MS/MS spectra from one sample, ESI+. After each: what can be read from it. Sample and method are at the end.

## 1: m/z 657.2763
148.0613:3 157.0983:16[C7H13N2O2+] 167.0822:4[C8H11N2O2+] 185.0937:27[C8H13N2O3+] 186.0966:3 217.0831:3 227.0682:2 235.0937:26 236.0969:3 296.1259:3 298.1420:3 314.1358:10 332.1476:100 333.1497:13
The ion is C27H41N6O13+. RT 166 s.

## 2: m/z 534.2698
110.0712:10[C5H8N3+] 136.0769:12[C8H10NO+] 203.1039:16 221.1054:21 249.0994:47 250.1020:8 260.1147:10 278.1255:47 279.1286:9 306.1211:100[C13H16N5O4+] 307.1230:18 391.2108:28 419.2054:33 534.2680:9[C24H36N7O7+ precursor]
Ion C24H36N7O7+, likely [M+H]+ of C24H35N7O7; structure open. RT 172 s.

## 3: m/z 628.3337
155.0824:24[C7H11N2O2+] 186.1247:25[C8H16N3O2+] 187.0726:12 214.1199:7[C9H16N3O3+] 243.1350:18 256.1307:7 261.1450:6 284.1258:57 285.1280:8 302.1353:7 318.1682:7 397.2093:7 415.2210:100 416.2238:24
Ion C27H46N7O10+, likely [M+H]+ of C27H45N7O10; structure open. RT 183 s.
Chance of each structure for C27H45N7O10 [M+H]+: CCC(C)C(NC(=O)C(CCC(=O)O)NC(=O)CNC(=O)C1CCCN1C(=O)C(NC(=O)C(N)CC(N)=O)C(C)C)C(=O)O (in silico): 8%; CC(C)CC(NC(=O)C(CCC(=O)O)NC(=O)CNC(=O)C1CCCN1C(=O)C(NC(=O)C(N)CC(N)=O)C(C)C)C(=O)O (in silico): 3%; other: 89%

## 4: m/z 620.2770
116.0711:11[C5H10NO2+] 167.0821:8[C8H11N2O2+] 181.0723:8 185.0927:11[C8H13N2O3+] 211.1447:8[C11H19N2O2+] 217.1345:100 218.1376:13 233.0963:18 245.1293:69 246.1323:12 261.0909:18 263.1408:20 294.1565:7 360.1929:27
Ion C29H42N5O8S+, likely [M+H]+ of C29H41N5O8S; structure open. RT 225 s.
Chance of each structure for C29H41N5O8S [M+H]+: CSCCC(NC(=O)C(N)CCC(=O)O)C(=O)N1CCCC1C(=O)NC(Cc1ccccc1)C(=O)N1CCCC1C(=O)O (in silico): 23%; other: 77%

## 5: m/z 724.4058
155.0825:25[C7H11N2O2+] 183.1503:31[C10H19N2O+] 211.1454:17[C11H19N2O2+] 217.1349:17[C13H17N2O+] 245.1292:19[C14H17N2O2+] 252.1349:21[C12H18N3O3+] 337.2245:84 338.2272:18 365.2198:100 366.2221:18 480.2828:97 481.2859:24 609.3429:15 724.4058:93[C37H54N7O8+ precursor]
Ion C37H54N7O8+, likely [M+H]+ of C37H53N7O8; structure open. RT 234 s.
Chance of each structure for C37H53N7O8 [M+H]+: CCC(C)C(NC(=O)C1CCCN1C(=O)CNC(=O)C1CCCN1C(=O)C(Cc1ccccc1)NC(=O)C1CCCN1)C(=O)N1CCCC1C(=O)O (in silico): 15%; CC(C)CC(NC(=O)C1CCCN1C(=O)CNC(=O)C1CCCN1C(=O)C(Cc1ccccc1)NC(=O)C1CCCN1)C(=O)N1CCCC1C(=O)O (in silico): 3%; other: 82%

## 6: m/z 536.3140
126.0571:4 167.1193:3 183.1148:7 183.1514:2 195.1142:6[C10H15N2O2+] 229.1575:100 230.1607:14 308.1639:4 326.2114:89 327.2147:19 328.2158:2
Ion C26H42N5O7+, likely [M+H]+ of C26H41N5O7; structure open. RT 244 s.
Chance of each structure for C26H41N5O7 [M+H]+: CCC(C)C(NC(=O)C1CCCN1C(=O)C1CCCN1C(=O)C(NC(=O)C1CCC(=O)N1)C(C)C)C(=O)O (in silico): 10%; CC(C)CC(NC(=O)C1CCCN1C(=O)C1CCCN1C(=O)C(NC(=O)C1CCC(=O)N1)C(C)C)C(=O)O (in silico): 6%; other: 84%

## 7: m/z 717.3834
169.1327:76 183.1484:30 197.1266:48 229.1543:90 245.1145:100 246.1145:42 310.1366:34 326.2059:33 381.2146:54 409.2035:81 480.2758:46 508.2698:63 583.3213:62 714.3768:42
No confident match or formula. RT 267 s.

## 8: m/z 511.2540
110.0699:3 116.0696:6[C5H10NO2+] 130.0650:8[C9H8N+] 144.0475:3 158.0581:2 227.1170:100[C14H15N2O+] 228.1170:13[C6H18N3O6+] 229.1533:16[C11H21N2O3+] 243.1400:3 255.1120:80 256.1153:16 283.1078:16[C16H15N2O3+] 284.1081:7 509.2381:3
Ion C27H35N4O6+, likely [M+H]+ of C27H34N4O6; structure open. RT 269 s.

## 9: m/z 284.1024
94.0769:5 110.0717:4 140.0475:13 167.0604:99[C11H7N2+ (loss of C4H7NO3)] 167.1614:4 168.0626:19 185.0702:100[C11H9N2O+ (loss of C4H5NO2)] 186.0738:12 187.0740:4 195.0562:16[C12H7N2O+ (loss of C3H7NO2)] 213.0675:20[C12H9N2O2+ (loss of C3H5NO)] 214.0695:4 238.0973:21[C14H12N3O+ (loss of CH2O2)] 239.0975:9
Ion C15H14N3O3+, likely [M+H]+ of C15H13N3O3; structure open. RT 301 s.
Chance of each structure for C15H13N3O3 [M+H]+: 2-(9H-pyrido[3,4-b]indole-3-carbonylamino)propanoic acid, CC(NC(=O)c1cc2c(cn1)[nH]c1ccccc12)C(=O)O: 51%; CC(NC(=O)c1nccc2c1[nH]c1ccccc12)C(=O)O (in silico): 8%; other: 41%

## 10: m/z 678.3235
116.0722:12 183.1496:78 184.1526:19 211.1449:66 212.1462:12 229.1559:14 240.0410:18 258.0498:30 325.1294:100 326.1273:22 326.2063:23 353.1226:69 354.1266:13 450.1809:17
No confident match or formula. RT 319 s.

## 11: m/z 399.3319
88.0757:7[C4H10NO+] 95.0863:9[C7H11+] 97.0791:7 112.0862:12[C5H10N3+] 115.0850:12[C5H11N2O+] 116.0706:31[C5H10NO2+] 130.0991:9 158.0921:47[C6H12N3O2+] 175.1195:42[C6H15N4O2+] 296.2910:8 339.3036:7[C20H39N2O2+ (loss of CH4N2O)] 340.2816:16[C20H38NO3+ (loss of CH5N3)] 382.3090:15[C21H40N3O3+ (loss of NH3)] 399.3328:100[C21H43N4O3+ precursor]
Ion C21H43N4O3+, likely [M+H]+ of C21H42N4O3; structure open. RT 359 s.
Chance of each structure for C21H42N4O3 [M+H]+: Arg-C15:0, CCCCCCCCCCCCCCC(=O)NC(CCCNC(=N)N)C(=O)O (in silico): 19%; other: 81%

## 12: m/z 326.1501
167.0610:65[C11H7N2+ (loss of C7H13NO3)] 168.0644:22 185.0714:100[C11H9N2O+ (loss of C7H11NO2)] 186.0752:20 194.0715:8[C12H8N3+ (loss of C6H12O3)] 195.0563:20[C12H7N2O+ (loss of C6H13NO2)] 212.0811:10[C12H10N3O+ (loss of C6H10O2)] 213.0669:26[C12H9N2O2+ (loss of C6H11NO)] 262.1326:12[C17H16N3+ (loss of CH2O2 + H2O)] 265.1812:22 266.1909:9 280.1447:42[C17H18N3O+ (loss of CH2O2)] 281.1494:13 326.1479:10[C18H20N3O3+ precursor]
Ion C18H20N3O3+, likely [M+H]+ of C18H19N3O3; structure open. RT 366 s.
Chance of each structure for C18H19N3O3 [M+H]+: CC(C)CC(NC(=O)c1cc2c(cn1)[nH]c1ccccc12)C(=O)O: 51%; CCC(C)C(NC(=O)c1cc2c(cn1)[nH]c1ccccc12)C(=O)O: 7%; other: 42%

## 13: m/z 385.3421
84.0818:44[C5H10N+] 101.1062:7[C5H13N2+] 123.1140:6 129.1023:75[C6H13N2O+] 130.0866:100[C6H12NO2+] 131.0887:8 132.0866:7 137.1295:6 147.1131:28[C6H15N2O2+] 322.3195:7 349.3210:6[C22H41N2O+ (loss of 2 H2O)] 368.3174:7[C22H42NO3+ (loss of NH3)] 383.3162:7 385.3407:33[C22H45N2O3+ precursor]
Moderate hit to Lys-C16:0, CCCCCCCCCCCCCCCC(=O)NC(CCCCN)C(=O)O; C22H44N2O3 as [M+H]+. The formula is firmer than the structure. Ambiguous: CCCCCCCCCCCCCCCC(=O)NCCCCC(N)C(=O)O fits too. RT 373 s.

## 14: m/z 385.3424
84.0810:65[C5H10N+] 85.0856:8 95.0853:6[C7H11+] 97.0992:4 109.1010:6[C8H13+] 129.1025:66[C6H13N2O+] 130.0865:100[C6H12NO2+] 131.0895:6 147.1144:37[C6H15N2O2+] 256.2629:6[C16H34NO+ (loss of C6H11NO2)] 322.3149:4 349.3207:6[C22H41N2O+ (loss of 2 H2O)] 368.3159:6[C22H42NO3+ (loss of NH3)] 385.3410:40[C22H45N2O3+ precursor]
C22H44N2O3, seen as [M+H]+. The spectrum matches Lys-C16:0, C(CCCCN)(NC(=O)CCCCCCCCCCCCCCC)C(=O)O (MSI level 2). The isomer CCCCCCCCCCCCCCCC(=O)NCCCCC(N)C(=O)O fits about as well. RT 374 s.

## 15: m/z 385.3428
84.0817:60[C5H10N+] 85.0850:5 95.0858:8[C7H11+] 109.1019:6[C8H13+] 112.0763:9[C6H10NO+] 123.1180:4[C9H15+] 129.1033:58[C6H13N2O+] 130.0864:100[C6H12NO2+] 131.0901:8 147.1132:39[C6H15N2O2+] 322.3072:4[C21H40NO+ (loss of CH5NO2)] 349.3201:5[C22H41N2O+ (loss of 2 H2O)] 367.3311:6[C22H43N2O2+ (loss of H2O)] 385.3412:31[C22H45N2O3+ precursor]
C22H44N2O3, seen as [M+H]+. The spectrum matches Lys-C16:0, CCCCCCCCCCCCCCCC(=O)NC(CCCCN)C(=O)O (MSI level 2). Could also be CCCCCCCCCCCCCCCC(=O)NCCCCC(N)C(=O)O. RT 376 s.

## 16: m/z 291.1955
129.0734:4 146.0762:3 147.1303:4 159.1184:5[C12H15+ (loss of C6H12O3)] 191.1055:4[C12H15O2+ (loss of C6H12O)] 203.1068:6[C13H15O2+ (loss of C5H12O)] 217.1608:9[C15H21O+ (loss of C3H6O2)] 219.1364:7[C14H19O2+ (loss of C4H8O)] 233.1531:34[C15H21O2+ (loss of C3H6O)] 234.1564:7 245.8293:3 249.1850:100[C16H25O2+ (loss of C2H2O)] 250.1903:17 291.1992:3
The ion is C18H27O3+. RT 389 s.
Chance of each structure: COC(=O)CC(O)c1cc(C(C)(C)C)c(O)c(C(C)(C)C)c1 as [M+H-H2O]+: 8%; 1-(3,5-ditert-butyl-4-hydroxyphenyl)butane-1,3-dione, CC(=O)CC(=O)c1cc(C(C)(C)C)c(O)c(C(C)(C)C)c1 as [M+H]+: 5%; other: 87%

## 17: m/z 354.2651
107.0885:17 111.0790:12[C7H11O+] 119.0840:13[C9H11+] 136.1129:25[C9H14N+] 137.0975:16[C9H13O+] 154.1234:20[C9H16NO+] 182.1182:100[C10H16NO2+ (loss of C10H20O2)] 183.1025:21[C10H15O3+ (loss of C10H21NO)] 183.1218:20 200.1288:70[C10H18NO3+ (loss of C10H18O)] 224.1278:16[C12H18NO3+ (loss of C8H18O)] 294.2425:16[C18H32NO2+ (loss of C2H4O2)] 312.2546:54[C18H34NO3+ (loss of C2H2O)] 313.2590:13
The ion is C20H36NO4+. RT 404 s.

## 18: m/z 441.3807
112.0871:8[C5H10N3+] 114.1060:6 115.0866:6[C5H11N2O+] 116.0709:25[C5H10NO2+] 130.0973:10[C5H12N3O+] 158.0935:43[C6H12N3O2+] 175.1201:56[C6H15N4O2+] 176.1260:10 284.2953:7[C18H38NO+ (loss of C6H11N3O2)] 338.3435:8[C22H44NO+ (loss of C2H5N3O2)] 382.3328:34[C23H44NO3+ (loss of CH5N3)] 424.3536:19[C24H46N3O3+ (loss of NH3)] 425.3633:9 441.3797:100[C24H49N4O3+ precursor]
[M+H]+ of C24H48N4O3; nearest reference CCCCCCCCCCCCCCCCCC(=O)NC(CCCN=C(N)N)C(=O)O, or a close isomer. The spectrum does not place double bonds or branches. RT 414 s.

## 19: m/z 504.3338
162.1293:10[C11H16N+] 190.1245:10[C12H16NO+] 216.1016:9 218.1183:6[C13H16NO2+] 234.1144:7[C13H16NO3+] 236.1318:31 254.1401:15[C13H20NO4+] 332.1860:13[C17H27NNaO4+ (loss of C10H20O2)] 388.2483:9[C21H35NNaO4+ (loss of C6H12O2)] 392.2083:13[C19H31NNaO6+ (loss of C8H16)] 444.3099:31[C25H43NNaO4+ (loss of C2H4O2)] 445.3170:9 502.3105:9 504.3337:100[C27H47NNaO6+ precursor]
Ion C27H47NNaO6+, likely [M+Na]+ of C27H47NO6; structure open. RT 514 s.

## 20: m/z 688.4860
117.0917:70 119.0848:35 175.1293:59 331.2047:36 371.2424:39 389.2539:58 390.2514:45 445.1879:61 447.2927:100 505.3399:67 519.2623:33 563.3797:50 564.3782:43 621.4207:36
Unassigned. RT 543 s.

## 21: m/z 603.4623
95.0860:12[C7H11+] 111.1197:9 137.0938:10 259.1717:9[C17H23O2+] 259.2077:10[C18H27O+] 287.2033:100[C19H27O2+] 288.2030:23 289.2030:13[C15H29O5+] 299.2562:27[C18H35O3+] 300.2567:13 305.2148:11[C19H29O3+] 322.1590:9 600.4276:10 601.4320:9
The ion is C37H63O6+. RT 603 s.

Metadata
Source given for the study: environmental samples
Mass spectrometer: maXis
Preparation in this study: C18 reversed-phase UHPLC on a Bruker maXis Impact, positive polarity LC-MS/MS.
Material: bacterial isolate
Setting: cave
Data set: Cave Bacteria Metabolic Profiling
MassIVE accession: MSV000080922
